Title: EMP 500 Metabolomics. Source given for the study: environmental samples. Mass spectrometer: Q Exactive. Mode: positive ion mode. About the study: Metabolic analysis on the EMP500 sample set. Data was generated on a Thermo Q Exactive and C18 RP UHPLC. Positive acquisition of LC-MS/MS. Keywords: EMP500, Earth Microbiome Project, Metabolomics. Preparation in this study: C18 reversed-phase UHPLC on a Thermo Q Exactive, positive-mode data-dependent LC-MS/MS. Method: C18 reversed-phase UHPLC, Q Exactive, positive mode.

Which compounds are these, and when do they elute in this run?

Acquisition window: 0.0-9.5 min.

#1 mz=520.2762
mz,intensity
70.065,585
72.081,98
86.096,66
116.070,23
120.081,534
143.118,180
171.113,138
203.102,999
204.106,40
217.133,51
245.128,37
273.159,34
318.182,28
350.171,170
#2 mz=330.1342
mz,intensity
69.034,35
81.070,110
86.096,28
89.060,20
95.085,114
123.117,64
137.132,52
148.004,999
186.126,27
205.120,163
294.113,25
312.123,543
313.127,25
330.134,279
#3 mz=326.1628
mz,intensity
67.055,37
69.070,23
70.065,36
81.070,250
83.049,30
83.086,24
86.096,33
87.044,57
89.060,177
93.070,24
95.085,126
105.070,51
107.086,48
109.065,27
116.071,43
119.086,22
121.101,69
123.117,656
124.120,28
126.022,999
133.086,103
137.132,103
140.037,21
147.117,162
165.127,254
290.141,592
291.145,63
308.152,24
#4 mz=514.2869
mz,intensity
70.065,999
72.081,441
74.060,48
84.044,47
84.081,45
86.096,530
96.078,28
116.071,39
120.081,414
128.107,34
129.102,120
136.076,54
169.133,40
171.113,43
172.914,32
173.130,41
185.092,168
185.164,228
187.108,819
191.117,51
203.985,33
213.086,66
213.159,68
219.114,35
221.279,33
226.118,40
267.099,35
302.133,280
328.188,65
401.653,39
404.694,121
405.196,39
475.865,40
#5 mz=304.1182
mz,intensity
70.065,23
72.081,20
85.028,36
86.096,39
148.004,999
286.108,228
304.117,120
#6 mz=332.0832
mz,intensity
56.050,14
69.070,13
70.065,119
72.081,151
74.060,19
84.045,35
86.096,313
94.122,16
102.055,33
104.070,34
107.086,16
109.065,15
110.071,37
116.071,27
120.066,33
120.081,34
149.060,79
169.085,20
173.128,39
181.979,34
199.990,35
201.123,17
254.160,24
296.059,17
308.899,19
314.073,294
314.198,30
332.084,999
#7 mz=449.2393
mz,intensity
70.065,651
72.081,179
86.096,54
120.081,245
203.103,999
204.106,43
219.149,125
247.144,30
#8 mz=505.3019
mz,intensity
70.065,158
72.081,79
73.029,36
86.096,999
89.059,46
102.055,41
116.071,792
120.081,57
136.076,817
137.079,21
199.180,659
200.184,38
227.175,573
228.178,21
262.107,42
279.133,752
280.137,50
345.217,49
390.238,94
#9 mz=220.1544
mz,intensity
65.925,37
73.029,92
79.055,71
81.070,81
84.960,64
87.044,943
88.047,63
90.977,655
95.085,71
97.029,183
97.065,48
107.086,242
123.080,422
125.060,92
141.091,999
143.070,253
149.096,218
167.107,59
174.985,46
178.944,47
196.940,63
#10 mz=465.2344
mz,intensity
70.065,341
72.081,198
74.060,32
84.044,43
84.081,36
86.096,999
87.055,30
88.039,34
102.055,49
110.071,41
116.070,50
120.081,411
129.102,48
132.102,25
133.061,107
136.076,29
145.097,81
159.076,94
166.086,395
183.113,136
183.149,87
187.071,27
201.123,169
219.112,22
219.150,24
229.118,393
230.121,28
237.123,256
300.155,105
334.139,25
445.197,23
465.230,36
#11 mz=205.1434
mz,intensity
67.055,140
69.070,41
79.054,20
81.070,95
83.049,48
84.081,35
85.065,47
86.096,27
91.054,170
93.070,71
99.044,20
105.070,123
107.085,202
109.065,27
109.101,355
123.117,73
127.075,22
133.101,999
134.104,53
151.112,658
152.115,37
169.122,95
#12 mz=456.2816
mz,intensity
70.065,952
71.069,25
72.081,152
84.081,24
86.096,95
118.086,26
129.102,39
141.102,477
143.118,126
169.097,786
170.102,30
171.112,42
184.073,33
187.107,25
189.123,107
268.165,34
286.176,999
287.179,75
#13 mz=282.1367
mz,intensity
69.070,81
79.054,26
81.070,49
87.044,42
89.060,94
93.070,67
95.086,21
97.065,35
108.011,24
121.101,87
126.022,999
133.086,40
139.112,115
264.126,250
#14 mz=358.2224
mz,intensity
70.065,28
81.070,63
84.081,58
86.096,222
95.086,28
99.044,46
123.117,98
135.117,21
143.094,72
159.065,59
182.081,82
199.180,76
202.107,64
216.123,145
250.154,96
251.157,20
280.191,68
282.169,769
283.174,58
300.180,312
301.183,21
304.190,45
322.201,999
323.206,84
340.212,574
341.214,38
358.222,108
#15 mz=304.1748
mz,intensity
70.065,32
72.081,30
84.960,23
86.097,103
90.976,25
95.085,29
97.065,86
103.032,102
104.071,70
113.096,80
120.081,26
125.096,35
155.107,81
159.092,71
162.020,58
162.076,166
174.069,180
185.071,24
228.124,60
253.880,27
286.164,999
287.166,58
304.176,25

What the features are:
1 (520.2762): Ion C25H38N5O7+, likely [M+H]+ of C25H37N5O7; structure open. Class: Polypeptides. tR 1.90 min.
Peak assignments: 70.065: C4H8N+; 72.081: C4H10N+; 86.096: C5H12N+; 120.081: C8H10N+; 143.118: C7H15N2O+; 171.113: C8H15N2O2+; 203.102: C8H15N2O4+; 217.133: C13H17N2O+; 350.171: C17H24N3O5+
Structure candidates for C25H37N5O7 [M+H]+, most likely first: CC(N)C(=O)NC(C(=O)NC(Cc1ccccc1)C(=O)N1CCCC1C(=O)NC(CO)C(=O)O)C(C)C (in silico): 0.14; not listed: 0.86
2 (330.1342): Ion C13H25NNaO5S+, likely [M+Na]+ of C13H25NO5S; structure open. tR 2.07 min.
Peak assignments: 81.070: C6H9+; 95.085: C7H11+; 123.117: C9H15+; 137.132: C10H17+; 205.120: C11H18NaO2+; 312.123: C13H23NNaO4S+ (loss of H2O); 330.134: precursor
3 (326.1628): Ion C13H28NO6S+, likely [M+H]+ of C13H27NO6S; structure open. Class: Fatty Acyls. tR 1.73 min.
Peak assignments: 81.070: C6H9+; 87.044: C4H7O2+; 89.060: C4H9O2+; 95.085: C7H11+; 105.070: C8H9+; 107.086: C8H11+; 116.071: C5H10NO2+; 121.101: C9H13+; 123.117: C9H15+; 126.022: C2H8NO3S+; 133.086: C6H13O3+; 137.132: C10H17+; 147.117: C11H15+; 165.127: C11H17O+; 290.141: C13H24NO4S+ (loss of 2 H2O)
4 (514.2869): Ion C23H40N5O8+, likely [M+H]+ of C23H39N5O8; structure open. tR 1.59 min.
Peak assignments: 70.065: C4H8N+; 72.081: C4H10N+; 74.060: C3H8NO+; 84.044: C4H6NO+; 84.081: C5H10N+; 86.096: C5H12N+; 120.081: C8H10N+; 129.102: C6H13N2O+; 136.076: C8H10NO+; 171.113: C8H15N2O2+; 185.092: C8H13N2O3+; 187.108: C8H15N2O3+; 191.117: C11H15N2O+; 213.086: C9H13N2O4+; 213.159: C11H21N2O2+; 226.118: C10H16N3O3+; 302.133: C12H20N3O6+; 328.188: C15H26N3O5+
5 (304.1182): Ion C11H23NNaO5S+, likely [M+Na]+ of C11H23NO5S; structure open. Class: Fatty Acyls. tR 1.69 min.
Peak assignments: 286.108: C11H21NNaO4S+ (loss of H2O); 304.117: precursor
Structure candidates for C11H23NO5S [M+Na]+, most likely first: CCCCCCC(O)CC(=O)NCCS(=O)(=O)O (in silico): 0.10; not listed: 0.90
6 (332.0832): C10H14N5O8+ fits the precursor and fragments; [M+H]+ of C10H13N5O8. Structure not assigned. tR 1.85 min.
Peak assignments: 56.050: C3H6N+; 69.070: C5H9+; 70.065: C4H8N+; 72.081: C4H10N+; 74.060: C3H8NO+; 84.045: C4H6NO+; 102.055: C4H8NO2+; 104.070: C4H10NO2+; 109.065: C7H9O+; 110.071: C5H8N3+; 116.071: C5H10NO2+; 120.066: C4H10NO3+; 120.081: C8H10N+; 314.073: C10H12N5O7+ (loss of H2O); 332.084: precursor
7 (449.2393): Ion C22H33N4O6+, likely [M+H]+ of C22H32N4O6; structure open. Class: Polypeptides. tR 1.68 min.
Peak assignments: 70.065: C4H8N+; 72.081: C4H10N+; 86.096: C5H12N+; 120.081: C8H10N+; 203.103: C8H15N2O4+; 219.149: C13H19N2O+
Structure candidates for C22H32N4O6 [M+H]+, most likely first: CC(C)C(N)C(=O)NC(Cc1ccccc1)C(=O)N1CCCC1C(=O)NC(CO)C(=O)O (in silico): 0.21; not listed: 0.79
8 (505.3019): Ion C26H41N4O6+, likely [M+H]+ of C26H40N4O6; structure open. Class: Polypeptides. tR 2.07 min.
Peak assignments: 70.065: C4H8N+; 72.081: C4H10N+; 86.096: C5H12N+; 102.055: C4H8NO2+; 116.071: C5H10NO2+; 120.081: C8H10N+; 136.076: C8H10NO+; 199.180: C11H23N2O+; 227.175: C12H23N2O2+; 262.107: C14H16NO4+; 279.133: C14H19N2O4+; 345.217: C20H29N2O3+; 390.238: C21H32N3O4+
9 (220.1544): Ion C10H22NO4+, likely [M+NH4]+ of C10H18O4; structure open. tR 1.20 min.
Peak assignments: 73.029: C3H5O2+; 79.055: C6H7+; 81.070: C6H9+; 87.044: C4H7O2+; 95.085: C7H11+; 97.029: C5H5O2+; 97.065: C6H9O+; 107.086: C8H11+; 123.080: C8H11O+ (loss of C2H11NO3); 125.060: C7H9O2+ (loss of C3H13NO2); 141.091: C8H13O2+ (loss of C2H9NO2); 143.070: C7H11O3+ (loss of C3H11NO); 149.096: C10H13O+ (loss of H9NO3); 167.107: C10H15O2+ (loss of 2 H2O + NH3)
10 (465.2344): Ion C22H33N4O7+, likely [M+H]+ of C22H32N4O7; structure open. tR 2.03 min.
Peak assignments: 70.065: C4H8N+; 72.081: C4H10N+; 84.044: C4H6NO+; 86.096: C5H12N+; 102.055: C4H8NO2+; 110.071: C5H8N3+; 116.070: C5H10NO2+; 120.081: C8H10N+; 129.102: C6H13N2O+; 133.061: C4H9N2O3+; 145.097: C6H13N2O2+; 159.076: C6H11N2O3+; 166.086: C9H12NO2+; 183.113: C9H15N2O2+; 183.149: C10H19N2O+; 201.123: C9H17N2O3+; 229.118: C10H17N2O4+; 237.123: C12H17N2O3+; 300.155: C13H22N3O5+; 465.230: precursor
Structure candidates for C22H32N4O7 [M+H]+, most likely first: CC(C)CC(N)C(=O)NC(CC(=O)O)C(=O)NC(C)C(=O)NC(Cc1ccccc1)C(=O)O (in silico): 0.15; not listed: 0.85
11 (205.1434): Ion C10H21O4+, likely [M+H]+ of C10H20O4; structure open. tR 1.79 min.
Peak assignments: 67.055: C5H7+; 69.070: C5H9+; 81.070: C6H9+; 83.049: C5H7O+; 85.065: C5H9O+; 91.054: C7H7+; 93.070: C7H9+; 105.070: C8H9+; 107.085: C8H11+ (loss of C2H10O4); 109.101: C8H13+ (loss of C2H8O4); 123.117: C9H15+ (loss of CH6O4); 133.101: C10H13+ (loss of H8O4); 151.112: C10H15O+ (loss of 3 H2O); 169.122: C10H17O2+ (loss of 2 H2O)
12 (456.2816): Ion C21H38N5O6+, likely [M+H]+ of C21H37N5O6; structure open. Class: Polypeptides. tR 1.74 min.
Peak assignments: 70.065: C4H8N+; 72.081: C4H10N+; 86.096: C5H12N+; 141.102: C7H13N2O+; 143.118: C7H15N2O+; 169.097: C8H13N2O2+; 171.112: C8H15N2O2+; 189.123: C8H17N2O3+; 286.176: C13H24N3O4+
13 (282.1367): Ion C11H24NO5S+, likely [M+H]+ of C11H23NO5S; structure open. tR 1.66 min.
Peak assignments: 69.070: C5H9+; 81.070: C6H9+; 87.044: C4H7O2+; 89.060: C4H9O2+; 93.070: C7H9+; 121.101: C9H13+; 126.022: C2H8NO3S+; 139.112: C9H15O+; 264.126: C11H22NO4S+ (loss of H2O)
Structure candidates for C11H23NO5S [M+H]+, most likely first: CCCCCCC(O)CC(=O)NCCS(=O)(=O)O (in silico): 0.09; CCCCCC(O)CCC(=O)NCCS(=O)(=O)O (in silico): 0.03; not listed: 0.88
14 (358.2224): Ion C18H32NO6+, likely [M+H]+ of C18H31NO6; structure open. tR 2.20 min.
Peak assignments: 81.070: C6H9+; 84.081: C5H10N+; 86.096: C5H12N+; 99.044: C5H7O2+; 123.117: C9H15+; 159.065: C7H11O4+; 182.081: C9H12NO3+; 202.107: C9H16NO4+; 216.123: C10H18NO4+; 280.191: C16H26NO3+ (loss of C2H6O3); 282.169: C15H24NO4+ (loss of C3H8O2); 300.180: C15H26NO5+ (loss of C3H6O); 304.190: C18H26NO3+ (loss of 3 H2O); 322.201: C18H28NO4+ (loss of 2 H2O); 340.212: C18H30NO5+ (loss of H2O); 358.222: precursor
15 (304.1748): Ion formula probably C14H26NO6+. tR 1.46 min.
Peak assignments: 86.097: C5H12N+; 97.065: C6H9O+; 104.071: C4H10NO2+; 113.096: C7H13O+; 155.107: C9H15O2+; 162.076: C6H12NO4+; 228.124: C11H18NO4+ (loss of C3H8O2); 286.164: C14H24NO5+ (loss of H2O); 304.176: precursor
